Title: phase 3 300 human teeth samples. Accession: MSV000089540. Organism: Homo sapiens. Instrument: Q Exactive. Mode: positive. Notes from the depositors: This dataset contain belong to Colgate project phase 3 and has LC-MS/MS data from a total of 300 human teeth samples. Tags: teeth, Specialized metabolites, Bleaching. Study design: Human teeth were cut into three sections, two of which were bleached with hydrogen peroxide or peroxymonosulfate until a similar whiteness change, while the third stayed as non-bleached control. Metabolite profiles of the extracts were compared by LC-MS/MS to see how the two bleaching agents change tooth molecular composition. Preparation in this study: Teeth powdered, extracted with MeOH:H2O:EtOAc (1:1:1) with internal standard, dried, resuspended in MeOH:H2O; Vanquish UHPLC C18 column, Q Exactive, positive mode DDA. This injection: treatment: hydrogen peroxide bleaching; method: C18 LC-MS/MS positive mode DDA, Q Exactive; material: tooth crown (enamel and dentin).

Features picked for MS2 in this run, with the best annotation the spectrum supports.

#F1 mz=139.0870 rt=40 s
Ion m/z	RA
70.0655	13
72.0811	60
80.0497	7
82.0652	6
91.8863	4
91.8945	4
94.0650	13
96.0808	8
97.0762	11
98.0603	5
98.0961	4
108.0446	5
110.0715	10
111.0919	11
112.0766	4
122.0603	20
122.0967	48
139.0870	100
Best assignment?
Ion formula C7H11N2O+; adduct and structure open.

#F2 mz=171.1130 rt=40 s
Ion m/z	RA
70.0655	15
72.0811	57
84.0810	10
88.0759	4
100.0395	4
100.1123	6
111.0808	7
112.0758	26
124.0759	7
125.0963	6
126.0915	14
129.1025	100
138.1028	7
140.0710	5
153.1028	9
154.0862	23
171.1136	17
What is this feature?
Ion formula C8H15N2O2+; adduct and structure open.

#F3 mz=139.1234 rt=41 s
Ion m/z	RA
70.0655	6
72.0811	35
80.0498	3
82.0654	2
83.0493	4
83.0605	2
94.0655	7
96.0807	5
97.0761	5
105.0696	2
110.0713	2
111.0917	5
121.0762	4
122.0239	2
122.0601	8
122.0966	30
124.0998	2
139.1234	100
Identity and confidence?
Ion formula C8H15N2+; adduct and structure open.

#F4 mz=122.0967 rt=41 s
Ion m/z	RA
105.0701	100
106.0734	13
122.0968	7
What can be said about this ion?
Ion formula C8H12N+; adduct and structure open. Likely class: Benzene and substituted derivatives.

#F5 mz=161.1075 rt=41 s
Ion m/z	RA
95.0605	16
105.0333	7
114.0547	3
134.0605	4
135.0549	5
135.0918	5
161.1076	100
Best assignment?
Ion formula C10H13N2+; adduct and structure open.

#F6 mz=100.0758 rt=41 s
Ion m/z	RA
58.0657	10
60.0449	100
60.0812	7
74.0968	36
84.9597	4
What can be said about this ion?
Ion formula C5H10NO+; adduct and structure open.

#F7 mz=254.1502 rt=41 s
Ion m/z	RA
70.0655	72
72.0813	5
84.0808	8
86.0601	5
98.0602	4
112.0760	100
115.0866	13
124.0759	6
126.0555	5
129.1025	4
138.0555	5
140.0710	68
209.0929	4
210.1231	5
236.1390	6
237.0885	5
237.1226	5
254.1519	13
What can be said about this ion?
Likely formula C12H19N3O3 ([M+H]+, ion C12H20N3O3+). Likely class: Carboxylic acids and derivatives.
Candidates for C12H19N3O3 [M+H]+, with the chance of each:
  CC(=O)N1CCCC1C(=O)N1CCCC1C(N)=O: 0.49
  CC=C(NC(=O)C1CCCN1C(C)=O)C(=O)NC: 0.03
  other: 0.48

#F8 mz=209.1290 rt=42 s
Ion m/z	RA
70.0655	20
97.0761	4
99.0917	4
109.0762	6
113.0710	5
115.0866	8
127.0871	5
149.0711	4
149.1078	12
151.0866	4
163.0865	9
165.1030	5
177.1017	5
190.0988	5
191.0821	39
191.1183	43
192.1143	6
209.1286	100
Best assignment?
Ion formula C11H17N2O2+; adduct and structure open.

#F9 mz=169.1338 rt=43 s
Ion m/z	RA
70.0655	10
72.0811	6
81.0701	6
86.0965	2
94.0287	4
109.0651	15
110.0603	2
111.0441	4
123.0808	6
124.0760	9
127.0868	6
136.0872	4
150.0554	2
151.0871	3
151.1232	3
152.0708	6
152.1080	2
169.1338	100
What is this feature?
Ion formula C9H17N2O+; adduct and structure open. Possibly formed in the source.

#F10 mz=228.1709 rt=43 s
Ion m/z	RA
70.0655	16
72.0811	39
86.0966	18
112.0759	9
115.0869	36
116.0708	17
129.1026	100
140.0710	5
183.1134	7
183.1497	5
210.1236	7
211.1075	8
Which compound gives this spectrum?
Ion formula probably C11H22N3O2+. Likely class: Carboxylic acids and derivatives.

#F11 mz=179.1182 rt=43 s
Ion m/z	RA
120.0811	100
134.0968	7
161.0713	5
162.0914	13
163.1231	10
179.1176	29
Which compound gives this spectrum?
Ion formula C10H15N2O+; adduct and structure open.

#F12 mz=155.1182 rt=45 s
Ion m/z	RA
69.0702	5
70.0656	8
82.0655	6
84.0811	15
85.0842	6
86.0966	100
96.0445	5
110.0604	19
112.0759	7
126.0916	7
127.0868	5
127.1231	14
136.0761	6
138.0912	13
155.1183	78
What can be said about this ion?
Ion formula C8H15N2O+; adduct and structure open.

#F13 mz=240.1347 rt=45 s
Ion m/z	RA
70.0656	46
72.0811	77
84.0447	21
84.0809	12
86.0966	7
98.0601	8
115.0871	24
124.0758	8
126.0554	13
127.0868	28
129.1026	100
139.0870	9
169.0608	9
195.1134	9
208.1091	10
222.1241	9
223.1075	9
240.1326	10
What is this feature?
Likely formula C11H17N3O3 ([M+H]+, ion C11H18N3O3+).
Candidates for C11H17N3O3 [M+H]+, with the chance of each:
  O=C1CCC(C(=O)NCC(=O)N2CCCC2)N1: 0.21
  other: 0.79

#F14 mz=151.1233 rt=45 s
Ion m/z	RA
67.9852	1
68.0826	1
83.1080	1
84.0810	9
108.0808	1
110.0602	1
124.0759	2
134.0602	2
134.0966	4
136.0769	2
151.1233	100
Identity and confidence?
Ion formula C9H15N2+; adduct and structure open.
Candidates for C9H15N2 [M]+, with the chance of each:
  trimethyl(pyridin-2-ylmethyl)azanium, C[N+](C)(C)Cc1ccccn1: 0.14
  other: 0.86

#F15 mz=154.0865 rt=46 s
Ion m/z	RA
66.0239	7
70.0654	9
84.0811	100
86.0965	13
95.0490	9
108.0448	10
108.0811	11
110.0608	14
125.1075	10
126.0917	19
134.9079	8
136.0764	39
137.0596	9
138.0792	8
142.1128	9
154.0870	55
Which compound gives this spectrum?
Ion formula C8H12NO2+; adduct and structure open.

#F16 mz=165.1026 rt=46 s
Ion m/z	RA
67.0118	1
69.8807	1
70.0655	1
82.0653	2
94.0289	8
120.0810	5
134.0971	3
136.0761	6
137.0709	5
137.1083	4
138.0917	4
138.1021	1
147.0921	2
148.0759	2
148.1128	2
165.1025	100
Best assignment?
Ion formula C9H13N2O+; adduct and structure open. Possibly formed in the source.

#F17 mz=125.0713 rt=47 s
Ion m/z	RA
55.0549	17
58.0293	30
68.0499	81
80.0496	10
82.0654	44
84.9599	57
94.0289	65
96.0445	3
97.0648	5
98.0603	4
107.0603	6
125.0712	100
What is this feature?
Ion formula C6H9N2O+; adduct and structure open. Possibly formed in the source.

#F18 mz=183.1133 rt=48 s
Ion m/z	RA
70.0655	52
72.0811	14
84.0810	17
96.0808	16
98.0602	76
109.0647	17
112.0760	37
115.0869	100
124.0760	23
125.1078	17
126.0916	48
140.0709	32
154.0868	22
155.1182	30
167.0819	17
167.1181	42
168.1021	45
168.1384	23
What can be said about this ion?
Ion formula probably C9H15N2O2+.

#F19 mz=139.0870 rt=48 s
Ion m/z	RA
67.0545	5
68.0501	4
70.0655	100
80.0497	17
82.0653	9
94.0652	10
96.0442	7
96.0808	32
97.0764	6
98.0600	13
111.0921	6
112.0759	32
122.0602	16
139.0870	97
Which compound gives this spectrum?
Ion formula C7H11N2O+; adduct and structure open.

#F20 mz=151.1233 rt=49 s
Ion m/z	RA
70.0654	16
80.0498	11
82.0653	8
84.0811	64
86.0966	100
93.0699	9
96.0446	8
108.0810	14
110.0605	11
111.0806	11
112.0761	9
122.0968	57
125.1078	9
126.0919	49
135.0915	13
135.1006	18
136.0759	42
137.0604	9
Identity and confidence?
Ion formula C9H15N2+; adduct and structure open.
